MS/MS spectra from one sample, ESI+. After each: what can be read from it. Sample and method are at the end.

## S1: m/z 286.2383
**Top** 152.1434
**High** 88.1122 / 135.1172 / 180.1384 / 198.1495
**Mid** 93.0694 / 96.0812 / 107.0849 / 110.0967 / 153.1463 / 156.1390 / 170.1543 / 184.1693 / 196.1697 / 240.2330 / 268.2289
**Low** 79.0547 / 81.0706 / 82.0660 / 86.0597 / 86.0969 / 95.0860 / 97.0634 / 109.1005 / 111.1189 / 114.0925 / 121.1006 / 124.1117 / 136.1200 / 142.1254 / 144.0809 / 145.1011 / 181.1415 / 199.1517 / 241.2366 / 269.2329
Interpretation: C16H32NO3+; most likely C16H31NO3 as [M+H]+. No structure assigned. It comes off at 360 s.
Fragment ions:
  88.1122 = C5H14N+
  93.0694 = C7H9+
  96.0812 = C6H10N+
  107.0849 = C8H11+
  110.0967 = C7H12N+
  135.1172 = C10H15+
  152.1434 = C10H18N+
  156.1390 = C9H18NO+
  170.1543 = C10H20NO+
  184.1693 = C11H22NO+
  196.1697 = C12H22NO+
  198.1495 = C11H20NO2+
  240.2330 = C15H30NO+
Chance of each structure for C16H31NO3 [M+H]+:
  CCC(C)CNC(=O)CCCCCCCCCC(=O)O (in silico): 0.07
  CCCCCNC(=O)CCCCCCCCCC(=O)O (in silico): 0.06
  other: 0.87

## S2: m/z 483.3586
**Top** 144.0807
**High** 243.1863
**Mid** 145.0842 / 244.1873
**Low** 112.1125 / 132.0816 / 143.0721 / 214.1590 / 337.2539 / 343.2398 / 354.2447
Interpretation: Ion formula C30H47N2O3+; adduct and structure open. It comes off at 362 s.
Fragment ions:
  243.1863 = C16H23N2+

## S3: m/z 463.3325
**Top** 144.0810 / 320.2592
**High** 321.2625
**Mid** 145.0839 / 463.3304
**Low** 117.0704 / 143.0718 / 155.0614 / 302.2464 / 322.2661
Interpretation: Ion formula C30H43N2O2+; adduct and structure open. It comes off at 364 s.
Fragment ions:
  320.2592 = C20H34NO2+
  463.3304 = precursor

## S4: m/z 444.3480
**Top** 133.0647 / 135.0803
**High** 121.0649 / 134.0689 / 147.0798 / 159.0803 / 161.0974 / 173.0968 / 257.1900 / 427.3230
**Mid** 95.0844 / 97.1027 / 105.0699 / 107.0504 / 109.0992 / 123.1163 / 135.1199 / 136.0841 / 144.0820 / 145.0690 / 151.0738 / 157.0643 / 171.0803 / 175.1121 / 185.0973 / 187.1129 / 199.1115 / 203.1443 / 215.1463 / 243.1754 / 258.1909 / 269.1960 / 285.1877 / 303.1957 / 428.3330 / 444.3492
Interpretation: Ion formula C28H46NO3+; adduct and structure open. Likely class: Phenols. It comes off at 385 s.
Fragment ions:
  105.0699 = C8H9+
  121.0649 = C8H9O+
  123.1163 = C9H15+
  133.0647 = C9H9O+
  135.0803 = C9H11O+
  147.0798 = C10H11O+
  157.0643 = C11H9O+
  159.0803 = C11H11O+
  171.0803 = C12H11O+
  173.0968 = C12H13O+
  175.1121 = C12H15O+
  199.1115 = C14H15O+
  243.1754 = C17H23O+
  257.1900 = C18H25O+
  303.1957 = C19H27O3+
  444.3492 = precursor

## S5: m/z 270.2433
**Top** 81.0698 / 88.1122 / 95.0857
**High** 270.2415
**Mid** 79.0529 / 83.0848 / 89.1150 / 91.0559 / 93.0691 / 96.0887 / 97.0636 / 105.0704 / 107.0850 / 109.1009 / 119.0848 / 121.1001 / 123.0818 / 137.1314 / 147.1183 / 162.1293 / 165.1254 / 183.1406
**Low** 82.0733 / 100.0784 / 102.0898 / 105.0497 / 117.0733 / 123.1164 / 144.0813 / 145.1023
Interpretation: Ion formula C16H32NO2+; adduct and structure open. It comes off at 392 s.
Fragment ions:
  81.0698 = C6H9+
  83.0848 = C6H11+
  88.1122 = C5H14N+
  93.0691 = C7H9+
  95.0857 = C7H11+
  105.0704 = C8H9+
  107.0850 = C8H11+
  109.1009 = C8H13+
  119.0848 = C9H11+
  270.2415 = precursor

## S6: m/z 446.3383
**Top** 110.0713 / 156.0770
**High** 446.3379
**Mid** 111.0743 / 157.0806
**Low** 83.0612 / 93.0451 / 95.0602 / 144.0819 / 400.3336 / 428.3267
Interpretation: C26H43N3O3, seen as [M+H]+: *NC(Cc1ncc[nH]1)C(=O)O with * = one 20:2 acyl chain. The chain is known only by its carbons and double bonds. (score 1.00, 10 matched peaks). It comes off at 406 s.
Fragment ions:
  83.0612 = C4H7N2+
  93.0451 = C5H5N2+
  95.0602 = C5H7N2+
  110.0713 = C5H8N3+
  156.0770 = C6H10N3O2+
  400.3336 = C25H42N3O+
  428.3267 = C26H42N3O2+
  446.3379 = precursor

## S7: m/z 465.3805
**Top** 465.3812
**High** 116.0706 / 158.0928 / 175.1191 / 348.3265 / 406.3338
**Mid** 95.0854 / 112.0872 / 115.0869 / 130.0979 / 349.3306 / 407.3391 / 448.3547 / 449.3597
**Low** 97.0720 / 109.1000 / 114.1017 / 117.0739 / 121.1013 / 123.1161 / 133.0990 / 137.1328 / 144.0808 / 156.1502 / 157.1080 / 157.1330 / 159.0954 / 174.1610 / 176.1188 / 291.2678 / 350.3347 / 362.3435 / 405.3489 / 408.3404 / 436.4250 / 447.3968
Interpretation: FA 20:2 amide of arginine, C26H48N4O3, [M+H]+ (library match). Double-bond position and branching are not determined. It comes off at 410 s.
Fragment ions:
  95.0854 = C7H11+
  112.0872 = C5H10N3+
  114.1017 = C5H12N3+
  115.0869 = C5H11N2O+
  116.0706 = C5H10NO2+
  121.1013 = C9H13+
  123.1161 = C9H15+
  130.0979 = C5H12N3O+
  137.1328 = C10H17+
  156.1502 = C8H18N3+
  157.1080 = C6H13N4O+
  157.1330 = C8H17N2O+
  158.0928 = C6H12N3O2+
  174.1610 = C8H20N3O+
  175.1191 = C6H15N4O2+
  176.1188 = C10H14N3+
  291.2678 = C20H35O+
  348.3265 = C23H42NO+
  405.3489 = C25H45N2O2+
  448.3547 = C26H46N3O3+
  465.3812 = precursor

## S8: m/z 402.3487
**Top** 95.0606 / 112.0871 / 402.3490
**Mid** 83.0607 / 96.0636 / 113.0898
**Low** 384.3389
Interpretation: C25H44N3O+; most likely C25H43N3O as [M+H]+. No structure assigned. Likely class: Fatty Acyls. It comes off at 416 s.
Fragment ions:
  83.0607 = C4H7N2+
  95.0606 = C5H7N2+
  112.0871 = C5H10N3+
  402.3490 = precursor
Chance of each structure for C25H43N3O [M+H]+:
  CCCCCC=CCC=CCCCCCCCCCC(=O)NCCc1ncc[nH]1: 0.26
  other: 0.74

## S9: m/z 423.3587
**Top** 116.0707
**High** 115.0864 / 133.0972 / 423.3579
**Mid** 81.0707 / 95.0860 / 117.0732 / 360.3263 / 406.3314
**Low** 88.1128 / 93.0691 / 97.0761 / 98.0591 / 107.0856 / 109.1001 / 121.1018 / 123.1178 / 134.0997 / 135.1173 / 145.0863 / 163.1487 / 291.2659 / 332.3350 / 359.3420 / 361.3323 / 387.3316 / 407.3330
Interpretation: C25H47N2O3+; most likely C25H46N2O3 as [M+H]+. No structure assigned. Likely class: Carboxylic acids and derivatives. It comes off at 419 s.
Fragment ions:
  81.0707 = C6H9+
  95.0860 = C7H11+
  115.0864 = C5H11N2O+
  116.0707 = C5H10NO2+
  133.0972 = C5H13N2O2+
  360.3263 = C24H42NO+
  406.3314 = C25H44NO3+
  423.3579 = precursor

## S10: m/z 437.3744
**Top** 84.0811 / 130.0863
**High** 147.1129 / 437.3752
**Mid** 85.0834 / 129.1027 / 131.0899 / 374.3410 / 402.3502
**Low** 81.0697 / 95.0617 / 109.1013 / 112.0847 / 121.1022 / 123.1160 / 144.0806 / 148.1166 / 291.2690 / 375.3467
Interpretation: C26H49N2O3+; most likely C26H48N2O3 as [M+H]+. No structure assigned. Likely class: Carboxylic acids and derivatives. It comes off at 423 s.
Fragment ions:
  84.0811 = C5H10N+
  129.1027 = C6H13N2O+
  130.0863 = C6H12NO2+
  147.1129 = C6H15N2O2+
  374.3410 = C25H44NO+
  437.3752 = precursor

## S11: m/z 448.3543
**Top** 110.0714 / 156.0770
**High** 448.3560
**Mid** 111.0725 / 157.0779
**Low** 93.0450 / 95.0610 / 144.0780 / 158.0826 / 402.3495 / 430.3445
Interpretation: C26H45N3O3, seen as [M+H]+: *NC(Cc1ncc[nH]1)C(=O)O with * = one 20:1 acyl chain. Double-bond position and branching are not determined. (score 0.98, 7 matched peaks). It comes off at 426 s.
Fragment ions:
  93.0450 = C5H5N2+
  95.0610 = C5H7N2+
  110.0714 = C5H8N3+
  156.0770 = C6H10N3O2+
  402.3495 = C25H44N3O+
  430.3445 = C26H44N3O2+
  448.3560 = precursor

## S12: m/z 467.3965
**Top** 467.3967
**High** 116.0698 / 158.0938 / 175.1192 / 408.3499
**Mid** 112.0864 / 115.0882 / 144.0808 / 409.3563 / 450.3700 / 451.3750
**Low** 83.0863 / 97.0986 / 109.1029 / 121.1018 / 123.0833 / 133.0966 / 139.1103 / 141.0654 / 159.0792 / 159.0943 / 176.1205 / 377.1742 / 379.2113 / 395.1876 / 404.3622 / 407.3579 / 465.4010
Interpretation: C26H51N4O3+; most likely C26H50N4O3 as [M+H]+. No structure assigned. It comes off at 427 s.
Fragment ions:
  83.0863 = C6H11+
  112.0864 = C5H10N3+
  116.0698 = C5H10NO2+
  121.1018 = C9H13+
  133.0966 = C5H13N2O2+
  141.0654 = C6H9N2O2+
  175.1192 = C6H15N4O2+
  450.3700 = C26H48N3O3+
  467.3967 = precursor

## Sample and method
Acquired on: maXis
Run type: standard
Method: LC-MS/MS positive mode, maXis Q-ToF
Material: synthetic N-acyl amide mixture from C20:2 fatty acid
Project: Synthetic mixtures of acyl amides
